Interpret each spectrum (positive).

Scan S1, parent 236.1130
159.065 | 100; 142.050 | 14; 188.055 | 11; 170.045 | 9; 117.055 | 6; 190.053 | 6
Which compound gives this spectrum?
[M+NH4]+ of C9H14O6: triacetin, CC(=O)OCC(COC(C)=O)OC(C)=O. Likely class: Glycerolipids. (p = 0.96). tR 1.0 min.
Peak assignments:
m/z 117.055 C5H9O3+
m/z 159.065 C7H11O4+
m/z 170.045 C7H8NO4+
m/z 188.055 C7H10NO5+
Structure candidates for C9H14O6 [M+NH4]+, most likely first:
triacetin, CC(=O)OCC(COC(C)=O)OC(C)=O: 96%
other: 4%

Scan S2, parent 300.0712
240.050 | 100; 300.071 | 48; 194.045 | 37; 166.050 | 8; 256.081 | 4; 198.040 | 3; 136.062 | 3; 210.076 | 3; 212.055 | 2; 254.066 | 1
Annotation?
Ion formula probably C12H14NO8+. (p = 0.66). tR 1.1 min.
Peak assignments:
m/z 166.050 C8H8NO3+
m/z 194.045 C9H8NO4+
m/z 240.050 C10H10NO6+
m/z 256.081 C11H14NO6+
m/z 300.071 precursor

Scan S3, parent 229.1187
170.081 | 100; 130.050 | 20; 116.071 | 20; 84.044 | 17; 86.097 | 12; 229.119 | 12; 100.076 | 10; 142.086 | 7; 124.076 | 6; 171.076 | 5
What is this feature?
The ion is C10H17N2O4+. Likely class: Carboxylic acids and derivatives. (p = 0.94). tR 1.2 min.
Peak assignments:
m/z 84.044 C4H6NO+
m/z 86.097 C5H12N+
m/z 100.076 C5H10NO+
m/z 116.071 C5H10NO2+
m/z 124.076 C7H10NO+
m/z 130.050 C5H8NO3+
m/z 142.086 C7H12NO2+
m/z 170.081 C8H12NO3+
m/z 171.076 C7H11N2O3+
m/z 229.119 precursor

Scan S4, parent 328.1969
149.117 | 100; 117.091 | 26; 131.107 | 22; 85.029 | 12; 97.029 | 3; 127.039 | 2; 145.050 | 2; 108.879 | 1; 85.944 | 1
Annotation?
Likely formula C13H26O8 ([M+NH4]+, ion C13H30NO8+). (p = 0.99). tR 1.4 min.
Peak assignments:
m/z 85.029 C4H5O2+
m/z 117.091 C6H13O2+
m/z 131.107 C7H15O2+
m/z 149.117 C7H17O3+

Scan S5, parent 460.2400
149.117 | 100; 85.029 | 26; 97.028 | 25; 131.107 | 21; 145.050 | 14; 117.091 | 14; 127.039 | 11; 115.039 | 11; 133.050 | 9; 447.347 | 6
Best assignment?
Likely formula C18H34O12 ([M+NH4]+, ion C18H38NO12+). (p = 0.96). tR 1.6 min.
Peak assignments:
m/z 85.029 C4H5O2+
m/z 97.028 C5H5O2+
m/z 115.039 C5H7O3+
m/z 117.091 C6H13O2+
m/z 127.039 C6H7O3+
m/z 131.107 C7H15O2+
m/z 133.050 C5H9O4+
m/z 145.050 C6H9O4+
m/z 149.117 C7H17O3+

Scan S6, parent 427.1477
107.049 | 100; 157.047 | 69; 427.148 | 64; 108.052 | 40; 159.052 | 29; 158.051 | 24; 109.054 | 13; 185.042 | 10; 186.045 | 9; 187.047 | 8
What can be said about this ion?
Not annotated. tR 1.6 min.

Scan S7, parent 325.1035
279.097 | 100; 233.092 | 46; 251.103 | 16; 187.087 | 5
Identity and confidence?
The ion is C14H17N2O7+. (p = 0.99). tR 1.7 min.
Peak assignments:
m/z 187.087 C11H11N2O+
m/z 233.092 C12H13N2O3+
m/z 251.103 C12H15N2O4+
m/z 279.097 C13H15N2O5+
Structure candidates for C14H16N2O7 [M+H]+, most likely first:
Portulacaxanthin I, O=C(O)C1=CC(=CC=[N+]2CC(O)CC2C(=O)[O-])CC(C(=O)O)N1: 17%
other: 83%

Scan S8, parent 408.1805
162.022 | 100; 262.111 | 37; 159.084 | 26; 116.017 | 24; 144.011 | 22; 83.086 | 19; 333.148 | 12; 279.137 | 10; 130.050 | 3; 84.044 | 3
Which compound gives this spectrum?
Likely formula C16H29N3O7S ([M+H]+, ion C16H30N3O7S+). Likely class: Carboxylic acids and derivatives. (p = 1.00). tR 1.8 min.
Peak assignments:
m/z 83.086 C6H11+
m/z 116.017 C4H6NOS+
m/z 144.011 C5H6NO2S+
m/z 159.084 C8H15OS+
m/z 162.022 C5H8NO3S+
m/z 262.111 C11H20NO4S+
m/z 279.137 C11H23N2O4S+
m/z 333.148 C14H25N2O5S+
Structure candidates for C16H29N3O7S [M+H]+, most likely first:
CCCC(CCO)SCC(NC(=O)CCC(N)C(=O)O)C(=O)NCC(=O)O: 30%
other: 70%

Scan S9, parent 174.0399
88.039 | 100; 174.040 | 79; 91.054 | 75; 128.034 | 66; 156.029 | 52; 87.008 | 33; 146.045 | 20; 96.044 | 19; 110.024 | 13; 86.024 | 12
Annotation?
The ion is C6H8NO5+. (p = 1.00). tR 1.9 min.
Peak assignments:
m/z 86.024 C3H4NO2+
m/z 87.008 C3H3O3+
m/z 88.039 C3H6NO2+
m/z 96.044 C5H6NO+
m/z 110.024 C5H4NO2+
m/z 128.034 C5H6NO3+
m/z 146.045 C5H8NO4+
m/z 156.029 C6H6NO4+
m/z 174.040 precursor
Structure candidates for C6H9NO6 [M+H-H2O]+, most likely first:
2-amino-3-(2-carboxyacetyl)oxypropanoic acid, NC(COC(=O)CC(=O)O)C(=O)O: 45%
O=C(O)CC(=O)NC(CO)C(=O)O (in silico): 5%
other: 50%

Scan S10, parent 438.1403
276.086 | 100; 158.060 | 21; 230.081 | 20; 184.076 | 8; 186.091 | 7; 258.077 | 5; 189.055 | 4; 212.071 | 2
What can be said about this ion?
The ion is C20H24NO10+. (p = 0.99). tR 2.0 min.
Peak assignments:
m/z 158.060 C10H8NO+
m/z 184.076 C12H10NO+
m/z 186.091 C12H12NO+
m/z 189.055 C11H9O3+
m/z 230.081 C13H12NO3+
m/z 258.077 C14H12NO4+
m/z 276.086 C14H14NO5+

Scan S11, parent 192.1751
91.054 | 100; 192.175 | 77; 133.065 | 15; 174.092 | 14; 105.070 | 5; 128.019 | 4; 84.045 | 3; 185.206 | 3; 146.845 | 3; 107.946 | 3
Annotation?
The ion is C13H22N+. Likely class: Benzene and substituted derivatives. (p = 1.00). tR 2.0 min.
Peak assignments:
m/z 91.054 C7H7+
m/z 105.070 C8H9+
m/z 192.175 precursor

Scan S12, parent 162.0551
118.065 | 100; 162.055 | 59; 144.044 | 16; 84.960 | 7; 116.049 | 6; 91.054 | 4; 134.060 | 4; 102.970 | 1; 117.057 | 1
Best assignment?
Indole-3-carboxylic acid, C9H7NO2, [M+H]+, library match (level 2). SMILES O=C(O)c1c[nH]c2ccccc12. Class: Organoheterocyclic compounds > Indoles and derivatives. tR 2.1 min.
Peak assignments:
m/z 91.054 C7H7+
m/z 116.049 C8H6N+
m/z 118.065 C8H8N+
m/z 134.060 C8H8NO+
m/z 144.044 C9H6NO+
m/z 162.055 precursor

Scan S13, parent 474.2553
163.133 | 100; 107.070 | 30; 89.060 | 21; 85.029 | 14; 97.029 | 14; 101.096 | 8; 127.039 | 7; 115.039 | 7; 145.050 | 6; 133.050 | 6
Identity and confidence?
Likely formula C19H36O12 ([M+NH4]+, ion C19H40NO12+). Likely class: Organooxygen compounds. (p = 1.00). tR 2.2 min.
Peak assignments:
m/z 85.029 C4H5O2+
m/z 89.060 C4H9O2+
m/z 97.029 C5H5O2+
m/z 101.096 C6H13O+
m/z 107.070 C4H11O3+
m/z 115.039 C5H7O3+
m/z 127.039 C6H7O3+
m/z 133.050 C5H9O4+
m/z 145.050 C6H9O4+
m/z 163.133 C8H19O3+

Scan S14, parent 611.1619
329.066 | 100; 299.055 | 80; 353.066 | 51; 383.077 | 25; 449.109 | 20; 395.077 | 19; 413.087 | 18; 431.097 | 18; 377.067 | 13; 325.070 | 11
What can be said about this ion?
The ion is C27H31O16+. Likely class: Flavonoids. (p = 1.00). tR 2.2 min.
Peak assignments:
m/z 299.055 C16H11O6+
m/z 325.070 C18H13O6+
m/z 329.066 C17H13O7+
m/z 353.066 C19H13O7+
m/z 383.077 C20H15O8+
m/z 413.087 C21H17O9+
m/z 431.097 C21H19O10+
m/z 449.109 C21H21O11+

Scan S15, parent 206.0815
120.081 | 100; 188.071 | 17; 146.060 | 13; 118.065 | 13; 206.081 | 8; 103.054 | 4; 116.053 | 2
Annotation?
The ion is C11H12NO3+. May be an in-source fragment. (p = 1.00). tR 2.2 min.
Peak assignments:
m/z 103.054 C8H7+
m/z 118.065 C8H8N+
m/z 120.081 C8H10N+
m/z 146.060 C9H8NO+
m/z 188.071 C11H10NO2+
m/z 206.081 precursor

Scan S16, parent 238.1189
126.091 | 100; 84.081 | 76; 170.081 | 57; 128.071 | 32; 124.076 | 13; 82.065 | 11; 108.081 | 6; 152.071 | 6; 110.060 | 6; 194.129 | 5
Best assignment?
Likely formula C11H15N3O3 ([M+H]+, ion C11H16N3O3+). (p = 0.97). tR 2.2 min.
Peak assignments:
m/z 82.065 C5H8N+
m/z 84.081 C5H10N+
m/z 108.081 C7H10N+
m/z 110.060 C6H8NO+
m/z 124.076 C7H10NO+
m/z 126.091 C7H12NO+
m/z 128.071 C6H10NO2+
m/z 152.071 C8H10NO2+
m/z 170.081 C8H12NO3+
m/z 194.129 C10H16N3O+

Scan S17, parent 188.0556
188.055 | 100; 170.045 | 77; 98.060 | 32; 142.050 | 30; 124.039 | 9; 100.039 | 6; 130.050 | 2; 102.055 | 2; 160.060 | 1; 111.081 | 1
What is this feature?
The ion is C7H10NO5+. (p = 1.00). tR 2.2 min.
Peak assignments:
m/z 98.060 C5H8NO+
m/z 100.039 C4H6NO2+
m/z 124.039 C6H6NO2+
m/z 142.050 C6H8NO3+
m/z 170.045 C7H8NO4+
m/z 188.055 precursor

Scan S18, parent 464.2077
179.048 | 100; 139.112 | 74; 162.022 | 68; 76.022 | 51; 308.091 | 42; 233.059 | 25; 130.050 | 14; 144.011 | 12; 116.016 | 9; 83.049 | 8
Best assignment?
Likely formula C19H33N3O8S ([M+H]+, ion C19H34N3O8S+). Likely class: Carboxylic acids and derivatives. (p = 0.99). tR 2.4 min.
Peak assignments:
m/z 76.022 C2H6NS+
m/z 83.049 C5H7O+
m/z 116.016 C4H6NOS+
m/z 130.050 C5H8NO3+
m/z 139.112 C9H15O+
m/z 144.011 C5H6NO2S+
m/z 162.022 C5H8NO3S+
m/z 308.091 C10H18N3O6S+
Structure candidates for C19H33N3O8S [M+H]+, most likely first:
GSHNA, CCCCCC1OC(O)CC1SCC(NC(=O)CCC(N)C(=O)O)C(=O)NCC(=O)O: 43%
4-hydroxynonenal glutathione, CCCCCC(O)C(CC=O)SCC(NC(=O)CCC(N)C(=O)O)C(=O)NCC(=O)O: 22%
CCCCCC(O)CC=C(O)NC(CCC(=O)NC(CS)C(=O)NCC(=O)O)C(=O)O: 3%
other: 32%

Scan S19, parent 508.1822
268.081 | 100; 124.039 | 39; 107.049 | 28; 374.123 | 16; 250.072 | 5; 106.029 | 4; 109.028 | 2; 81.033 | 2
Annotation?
Ion formula probably C24H30NO11+. Likely class: Organooxygen compounds. (p = 0.85). tR 2.4 min.
Peak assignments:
m/z 106.029 C6H4NO+
m/z 107.049 C7H7O+
m/z 124.039 C6H6NO2+
m/z 250.072 C12H12NO5+
m/z 268.081 C12H14NO6+
m/z 374.123 C19H20NO7+

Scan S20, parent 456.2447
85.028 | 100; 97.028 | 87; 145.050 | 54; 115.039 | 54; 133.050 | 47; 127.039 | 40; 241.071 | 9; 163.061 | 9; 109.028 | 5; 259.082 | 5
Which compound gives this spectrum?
Likely formula C19H34O11 ([M+NH4]+, ion C19H38NO11+). (p = 0.99). tR 2.8 min.
Peak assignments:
m/z 85.028 C4H5O2+
m/z 97.028 C5H5O2+
m/z 109.028 C6H5O2+
m/z 115.039 C5H7O3+
m/z 127.039 C6H7O3+
m/z 133.050 C5H9O4+
m/z 145.050 C6H9O4+
m/z 163.061 C6H11O5+
m/z 241.071 C11H13O6+

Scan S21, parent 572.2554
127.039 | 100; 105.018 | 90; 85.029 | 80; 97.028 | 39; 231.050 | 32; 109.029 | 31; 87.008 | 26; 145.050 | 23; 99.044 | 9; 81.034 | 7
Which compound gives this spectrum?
Likely formula C23H38O15 ([M+NH4]+, ion C23H42NO15+). (p = 0.99). tR 3.0 min.
Peak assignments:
m/z 81.034 C5H5O+
m/z 85.029 C4H5O2+
m/z 87.008 C3H3O3+
m/z 97.028 C5H5O2+
m/z 99.044 C5H7O2+
m/z 105.018 C3H5O4+
m/z 109.029 C6H5O2+
m/z 127.039 C6H7O3+
m/z 145.050 C6H9O4+
m/z 231.050 C9H11O7+

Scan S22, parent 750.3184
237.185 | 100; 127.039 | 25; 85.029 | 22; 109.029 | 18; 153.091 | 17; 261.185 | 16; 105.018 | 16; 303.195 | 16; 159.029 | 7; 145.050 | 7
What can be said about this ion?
Likely formula C33H48O18 ([M+NH4]+, ion C33H52NO18+). (p = 0.98). tR 3.1 min.
Peak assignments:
m/z 85.029 C4H5O2+
m/z 105.018 C3H5O4+
m/z 109.029 C6H5O2+
m/z 127.039 C6H7O3+
m/z 145.050 C6H9O4+
m/z 153.091 C9H13O2+
m/z 159.029 C6H7O5+
m/z 237.185 C15H25O2+
m/z 261.185 C17H25O2+
m/z 303.195 C19H27O3+

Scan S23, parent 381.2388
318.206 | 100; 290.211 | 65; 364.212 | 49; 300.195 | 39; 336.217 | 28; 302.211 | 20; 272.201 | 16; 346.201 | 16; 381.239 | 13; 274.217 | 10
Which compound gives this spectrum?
The ion is C20H33N2O5+. (p = 0.99). tR 3.1 min.
Peak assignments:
m/z 272.201 C18H26NO+
m/z 274.217 C18H28NO+
m/z 290.211 C18H28NO2+
m/z 300.195 C19H26NO2+
m/z 302.211 C19H28NO2+
m/z 318.206 C19H28NO3+
m/z 336.217 C19H30NO4+
m/z 346.201 C20H28NO4+
m/z 364.212 C20H30NO5+
m/z 381.239 precursor

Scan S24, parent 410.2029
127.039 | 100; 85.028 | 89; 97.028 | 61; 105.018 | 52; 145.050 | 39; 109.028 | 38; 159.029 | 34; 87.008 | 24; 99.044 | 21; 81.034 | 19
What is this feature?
Likely formula C17H28O10 ([M+NH4]+, ion C17H32NO10+). (p = 0.91). tR 3.4 min.
Peak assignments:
m/z 81.034 C5H5O+
m/z 85.028 C4H5O2+
m/z 87.008 C3H3O3+
m/z 97.028 C5H5O2+
m/z 99.044 C5H7O2+
m/z 105.018 C3H5O4+
m/z 109.028 C6H5O2+
m/z 127.039 C6H7O3+
m/z 145.050 C6H9O4+
m/z 159.029 C6H7O5+
Structure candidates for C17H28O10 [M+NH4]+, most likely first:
CCCCCCCC(=O)OC1OC(COC(=O)CC(=O)O)C(O)C(O)C1O (in silico): 19%
other: 81%

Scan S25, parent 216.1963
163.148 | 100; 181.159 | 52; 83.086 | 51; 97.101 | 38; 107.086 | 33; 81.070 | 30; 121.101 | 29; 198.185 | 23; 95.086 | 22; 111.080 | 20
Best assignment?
The ion is C12H26NO2+. (p = 1.00). tR 3.4 min.
Peak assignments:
m/z 81.070 C6H9+
m/z 83.086 C6H11+
m/z 95.086 C7H11+
m/z 97.101 C7H13+
m/z 107.086 C8H11+
m/z 111.080 C7H11O+
m/z 121.101 C9H13+
m/z 163.148 C12H19+
m/z 181.159 C12H21O+
m/z 198.185 C12H24NO+

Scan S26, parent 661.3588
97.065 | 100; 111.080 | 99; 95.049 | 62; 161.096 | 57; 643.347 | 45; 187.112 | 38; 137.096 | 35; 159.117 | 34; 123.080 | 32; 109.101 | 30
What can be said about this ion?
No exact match. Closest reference: Cucurbitacin D, CC(C)(O)C=CC(=O)C(C)(O)C1C(O)CC2(C)C3CC=C4C(CC(O)C(=O)C4(C)C)C3(C)C(=O)CC12C ([M+H-H2O]+ 499.3054), shifted by +162.0528 (+C6H10O5). That gives C36H53O11+. Suggests a hexose added (glycoside). Treat the relationship as a lead only. tR 3.4 min.
Peak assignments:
m/z 95.049 C6H7O+
m/z 97.065 C6H9O+
m/z 109.101 C8H13+
m/z 111.080 C7H11O+
m/z 123.080 C8H11O+
m/z 137.096 C9H13O+
m/z 159.117 C12H15+
m/z 161.096 C11H13O+
m/z 187.112 C13H15O+
m/z 643.347 C36H51O10+

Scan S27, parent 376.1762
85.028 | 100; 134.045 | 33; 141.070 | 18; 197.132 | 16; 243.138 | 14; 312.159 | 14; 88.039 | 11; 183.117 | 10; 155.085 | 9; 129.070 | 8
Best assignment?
Ion formula probably C20H26NO6+. (p = 0.69). tR 3.6 min.
Peak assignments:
m/z 85.028 C4H5O2+
m/z 88.039 C3H6NO2+
m/z 129.070 C10H9+
m/z 134.045 C4H8NO4+
m/z 141.070 C11H9+
m/z 155.085 C12H11+
m/z 183.117 C14H15+
m/z 197.132 C15H17+
m/z 243.138 C16H19O2+
m/z 312.159 C19H22NO3+

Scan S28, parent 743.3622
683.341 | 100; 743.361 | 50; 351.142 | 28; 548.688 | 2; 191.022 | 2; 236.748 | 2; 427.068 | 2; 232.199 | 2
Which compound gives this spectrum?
Likely formula C38H56O13 ([M+Na]+, ion C38H56NaO13+). Likely class: Steroids and steroid derivatives. (p = 0.93). tR 3.7 min.
Peak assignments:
m/z 351.142 C16H24NaO7+
m/z 683.341 C36H52NaO11+
m/z 743.361 precursor
Structure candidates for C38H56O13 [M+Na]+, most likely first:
Cucurbitacin B 2-O-beta-D-glucoside, CC(=O)OC(C)(C)C=CC(=O)C(C)(O)C1C(O)CC2(C)C3CC=C4C(CC(OC5OC(CO)C(O)C(O)C5O)C(=O)C4(C)C)C3(C)C(=O)CC12C: 30%
CC(=O)OC(C)(C)CCC(=O)C(C)(O)C1C(OC2OC(CO)C(O)C(O)C2O)CC2(C)C3CC=C4C(C=C(O)C(=O)C4(C)C)C3(C)C(=O)CC12C: 8%
CC(=O)OC(C)(C)C=CC(=O)C(C)(O)C1C(O)CC2(C)C3CC=C4C(CC5OC6OC(CO)C(O)C(O)C6OC5(O)C4(C)C)C3(C)C(=O)CC12C: 4%
other: 58%

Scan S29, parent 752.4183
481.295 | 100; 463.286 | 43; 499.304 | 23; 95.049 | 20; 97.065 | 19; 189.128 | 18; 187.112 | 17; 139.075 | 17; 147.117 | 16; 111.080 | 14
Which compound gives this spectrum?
Likely formula C39H58O13 ([M+NH4]+, ion C39H62NO13+). Likely class: Steroids and steroid derivatives. (p = 0.91). tR 3.7 min.
Peak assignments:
m/z 95.049 C6H7O+
m/z 97.065 C6H9O+
m/z 111.080 C7H11O+
m/z 139.075 C8H11O2+
m/z 147.117 C11H15+
m/z 187.112 C13H15O+
m/z 189.128 C13H17O+
m/z 481.295 C30H41O5+
m/z 499.304 C30H43O6+

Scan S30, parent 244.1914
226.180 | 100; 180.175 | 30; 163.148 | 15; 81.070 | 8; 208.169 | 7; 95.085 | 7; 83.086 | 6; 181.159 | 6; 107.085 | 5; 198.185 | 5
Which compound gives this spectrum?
Likely formula C13H25NO3 ([M+H]+, ion C13H26NO3+). Likely class: Fatty Acyls. (p = 0.99). tR 3.7 min.
Peak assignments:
m/z 81.070 C6H9+
m/z 83.086 C6H11+
m/z 95.085 C7H11+
m/z 107.085 C8H11+
m/z 163.148 C12H19+
m/z 180.175 C12H22N+
m/z 181.159 C12H21O+
m/z 198.185 C12H24NO+
m/z 208.169 C13H22NO+
m/z 226.180 C13H24NO2+
Structure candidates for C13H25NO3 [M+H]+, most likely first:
13-amino-13-oxotridecanoic acid, NC(=O)CCCCCCCCCCCC(=O)O (in silico): 21%
other: 79%

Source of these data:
Species: Cucumis melo
Instrument: Q Exactive
Time: 5 days
Material: root, end section
Treatment: Pseudomonas 1606 plus Bacillus FZB42
Study: bacterized roots
